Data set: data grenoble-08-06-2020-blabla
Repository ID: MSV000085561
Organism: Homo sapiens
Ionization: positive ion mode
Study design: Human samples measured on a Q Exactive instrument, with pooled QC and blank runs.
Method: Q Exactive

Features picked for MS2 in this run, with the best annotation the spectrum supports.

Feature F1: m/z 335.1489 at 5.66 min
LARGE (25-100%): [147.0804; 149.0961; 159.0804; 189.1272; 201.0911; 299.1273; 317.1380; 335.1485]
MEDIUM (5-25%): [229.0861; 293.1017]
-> Ion formula C18H23O6+; adduct and structure open. (p = 0.93).
Fragment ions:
335.1485 C18H23O6+ precursor
229.0861 C14H13O3+
201.0911 C13H13O2+
189.1272 C13H17O+
159.0804 C11H11O+
149.0961 C10H13O+
147.0804 C10H11O+

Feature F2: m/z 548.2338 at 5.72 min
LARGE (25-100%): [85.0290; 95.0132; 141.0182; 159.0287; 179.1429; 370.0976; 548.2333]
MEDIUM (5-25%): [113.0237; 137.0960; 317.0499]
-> C24H38NO13+; most likely C24H34O13 as [M+NH4]+. No structure assigned. Likely class: Organooxygen compounds. (p = 0.98).
Fragment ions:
548.2333 C24H38NO13+ precursor
179.1429 C12H19O+
159.0287 C6H7O5+
141.0182 C6H5O4+
137.0960 C9H13O+
113.0237 C5H5O3+
95.0132 C5H3O2+
85.0290 C4H5O2+

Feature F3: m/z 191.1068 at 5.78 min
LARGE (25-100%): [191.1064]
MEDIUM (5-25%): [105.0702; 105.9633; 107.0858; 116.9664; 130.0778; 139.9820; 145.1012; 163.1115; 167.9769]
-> Ion formula C12H15O2+; adduct and structure open. (p = 0.99).
Chance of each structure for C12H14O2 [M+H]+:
Ligustilide, CCCC=C1OC(=O)C2=C1CCC=C2, p=0.11
other, p=0.89
Fragment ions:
191.1064 C12H15O2+ precursor
163.1115 C11H15O+
145.1012 C11H13+
130.0778 C10H10+•
107.0858 C8H11+
105.0702 C8H9+
